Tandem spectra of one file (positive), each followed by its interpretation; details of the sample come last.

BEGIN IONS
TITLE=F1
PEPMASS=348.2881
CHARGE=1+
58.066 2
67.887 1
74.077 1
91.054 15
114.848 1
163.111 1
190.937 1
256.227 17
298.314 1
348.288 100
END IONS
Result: Likely formula C22H38NO2 ([M]+, ion C22H38NO2+). RT 916 s.
Annotated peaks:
m/z 58.066 C3H8N+
m/z 91.054 C7H7+
m/z 163.111 C11H15O+
m/z 256.227 C15H30NO2+ (C7H8 lost)
m/z 348.288 precursor
Ranked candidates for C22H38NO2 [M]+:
C[N+](C)(CCCCCCCCCCCCC(=O)O)Cc1ccccc1 (in silico): 0.16
Benzyl-(1-methoxycarbonyl-undecyl)-dimethyl-ammonium, CCCCCCCCCCC(C(=O)OC)[N+](C)(C)Cc1ccccc1: 0.07
not listed: 0.77

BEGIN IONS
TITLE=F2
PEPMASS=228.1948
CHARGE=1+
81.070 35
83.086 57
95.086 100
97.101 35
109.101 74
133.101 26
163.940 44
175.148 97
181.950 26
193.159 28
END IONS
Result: Ion formula C13H26NO2+; adduct and structure open. Class: Fatty Acyls. RT 924 s.
Annotated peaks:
m/z 81.070 C6H9+
m/z 83.086 C6H11+
m/z 95.086 C7H11+
m/z 97.101 C7H13+
m/z 109.101 C8H13+
m/z 133.101 C10H13+ (C3H13NO2 lost)
m/z 175.148 C13H19+ (2 H2O + NH3 lost)
m/z 193.159 C13H21O+ (H2O + NH3 lost)

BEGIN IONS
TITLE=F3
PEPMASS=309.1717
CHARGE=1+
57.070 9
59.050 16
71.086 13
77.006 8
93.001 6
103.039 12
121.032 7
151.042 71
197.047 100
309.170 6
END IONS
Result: Level 4: C14H29O5S+. RT 928 s.
Annotated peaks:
m/z 57.070 C4H9+
m/z 59.050 C3H7O+
m/z 71.086 C5H11+
m/z 77.006 C2H5OS+
m/z 93.001 C2H5O2S+
m/z 103.039 C4H7O3+
m/z 121.032 C4H9O2S+
m/z 151.042 C5H11O3S+
m/z 197.047 C6H13O5S+
m/z 309.170 precursor

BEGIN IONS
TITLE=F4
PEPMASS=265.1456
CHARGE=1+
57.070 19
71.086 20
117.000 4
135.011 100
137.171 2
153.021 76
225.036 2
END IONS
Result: Likely formula C12H24O4S ([M+H]+, ion C12H25O4S+). RT 932 s.
Annotated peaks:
m/z 57.070 C4H9+
m/z 71.086 C5H11+
m/z 135.011 C4H7O3S+
m/z 153.021 C4H9O4S+

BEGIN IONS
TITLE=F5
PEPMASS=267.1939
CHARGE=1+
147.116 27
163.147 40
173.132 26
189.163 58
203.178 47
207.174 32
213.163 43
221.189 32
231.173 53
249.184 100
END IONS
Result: Likely formula C16H26O3 ([M+H]+, ion C16H27O3+). RT 937 s.
Annotated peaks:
m/z 147.116 C11H15+
m/z 163.147 C12H19+
m/z 173.132 C13H17+ (C3H10O3 lost)
m/z 189.163 C14H21+ (C2H6O3 lost)
m/z 203.178 C15H23+ (CH2O2 + H2O lost)
m/z 207.174 C14H23O+ (C2H4O2 lost)
m/z 213.163 C16H21+ (3 H2O lost)
m/z 221.189 C15H25O+ (CH2O2 lost)
m/z 231.173 C16H23O+ (2 H2O lost)
m/z 249.184 C16H25O2+ (H2O lost)

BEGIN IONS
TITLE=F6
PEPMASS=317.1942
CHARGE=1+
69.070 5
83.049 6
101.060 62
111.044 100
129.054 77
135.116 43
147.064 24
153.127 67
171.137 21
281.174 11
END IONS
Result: Likely formula C16H28O6 ([M+H]+, ion C16H29O6+). RT 948 s.
Annotated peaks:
m/z 69.070 C5H9+
m/z 83.049 C5H7O+
m/z 101.060 C5H9O2+
m/z 111.044 C6H7O2+
m/z 129.054 C6H9O3+
m/z 135.116 C10H15+
m/z 147.064 C6H11O4+
m/z 153.127 C10H17O+
m/z 171.137 C10H19O2+
m/z 281.174 C16H25O4+ (2 H2O lost)

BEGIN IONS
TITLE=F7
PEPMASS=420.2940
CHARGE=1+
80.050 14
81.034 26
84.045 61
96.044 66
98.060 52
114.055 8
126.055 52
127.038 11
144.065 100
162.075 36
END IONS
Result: Likely formula C21H41NO7 ([M+H]+, ion C21H42NO7+). RT 957 s.
Annotated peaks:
m/z 80.050 C5H6N+
m/z 81.034 C5H5O+
m/z 84.045 C4H6NO+
m/z 96.044 C5H6NO+
m/z 98.060 C5H8NO+
m/z 114.055 C5H8NO2+
m/z 126.055 C6H8NO2+
m/z 127.038 C6H7O3+
m/z 144.065 C6H10NO3+
m/z 162.075 C6H12NO4+
Ranked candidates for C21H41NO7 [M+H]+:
CCCCCCCCCCCCCCOC(=O)NC1C(O)OC(CO)C(O)C1O: 0.24
CCCCCCCCCCCCCCOC(=O)NC(C=O)C(O)C(O)C(O)CO: 0.11
CCCCCCCCCCCCC(O)CC(=O)NC1C(O)OC(CO)C(O)C1O (in silico): 0.05
not listed: 0.60

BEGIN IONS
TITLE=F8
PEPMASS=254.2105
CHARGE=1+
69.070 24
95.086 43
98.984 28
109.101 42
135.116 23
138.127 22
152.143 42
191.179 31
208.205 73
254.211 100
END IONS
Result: Ion formula C15H28NO2+; adduct and structure open. RT 967 s.
Annotated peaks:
m/z 69.070 C5H9+
m/z 95.086 C7H11+
m/z 109.101 C8H13+
m/z 135.116 C10H15+
m/z 138.127 C9H16N+
m/z 152.143 C10H18N+
m/z 191.179 C14H23+ (CH5NO2 lost)
m/z 208.205 C14H26N+ (CH2O2 lost)
m/z 254.211 precursor

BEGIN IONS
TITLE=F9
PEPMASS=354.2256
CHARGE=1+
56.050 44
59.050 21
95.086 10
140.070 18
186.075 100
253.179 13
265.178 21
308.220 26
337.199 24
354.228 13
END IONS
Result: Ion formula C19H32NO5+; adduct and structure open. RT 970 s.
Annotated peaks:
m/z 56.050 C3H6N+
m/z 59.050 C3H7O+
m/z 95.086 C7H11+
m/z 140.070 C7H10NO2+
m/z 186.075 C8H12NO4+
m/z 253.179 C15H25O3+
m/z 265.178 C16H25O3+ (C3H7NO2 lost)
m/z 308.220 C18H30NO3+ (CH2O2 lost)
m/z 337.199 C19H29O5+ (NH3 lost)
m/z 354.228 precursor

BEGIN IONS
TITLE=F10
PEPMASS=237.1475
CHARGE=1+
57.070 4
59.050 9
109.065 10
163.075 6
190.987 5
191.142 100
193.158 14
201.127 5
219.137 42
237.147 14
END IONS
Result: Likely formula C14H20O3 ([M+H]+, ion C14H21O3+). RT 977 s.
Annotated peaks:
m/z 57.070 C4H9+
m/z 59.050 C3H7O+
m/z 109.065 C7H9O+
m/z 163.075 C10H11O2+ (C4H10O lost)
m/z 191.142 C13H19O+ (CH2O2 lost)
m/z 193.158 C13H21O+ (CO2 lost)
m/z 201.127 C14H17O+ (2 H2O lost)
m/z 219.137 C14H19O2+ (H2O lost)
m/z 237.147 precursor

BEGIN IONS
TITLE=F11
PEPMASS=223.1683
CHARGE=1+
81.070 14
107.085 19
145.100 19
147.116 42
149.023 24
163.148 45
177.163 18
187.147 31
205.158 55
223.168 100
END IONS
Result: Ion formula C14H23O2+; adduct and structure open. RT 984 s.
Annotated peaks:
m/z 81.070 C6H9+
m/z 107.085 C8H11+
m/z 145.100 C11H13+ (C3H10O2 lost)
m/z 147.116 C11H15+ (C3H8O2 lost)
m/z 163.148 C12H19+ (C2H4O2 lost)
m/z 177.163 C13H21+ (CH2O2 lost)
m/z 187.147 C14H19+ (2 H2O lost)
m/z 205.158 C14H21O+ (H2O lost)
m/z 223.168 precursor

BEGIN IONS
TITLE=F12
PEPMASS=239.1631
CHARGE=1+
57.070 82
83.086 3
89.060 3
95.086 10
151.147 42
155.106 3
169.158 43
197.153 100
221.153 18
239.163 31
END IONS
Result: Ion formula C14H23O3+; adduct and structure open. RT 989 s.
Annotated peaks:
m/z 57.070 C4H9+
m/z 95.086 C7H11+
m/z 151.147 C11H19+ (C3H4O3 lost)
m/z 169.158 C11H21O+ (C3H2O2 lost)
m/z 197.153 C12H21O2+ (C2H2O lost)
m/z 221.153 C14H21O2+ (H2O lost)
m/z 239.163 precursor

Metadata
Organism: Olleya algicola
Acquired on: Q Exactive Plus
Study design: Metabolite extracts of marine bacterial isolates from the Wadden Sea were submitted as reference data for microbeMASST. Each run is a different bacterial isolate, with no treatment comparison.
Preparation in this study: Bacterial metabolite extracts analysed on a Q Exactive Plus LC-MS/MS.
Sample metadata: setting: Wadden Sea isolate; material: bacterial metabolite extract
Study: microbeMASST submission MPI Bremen
MassIVE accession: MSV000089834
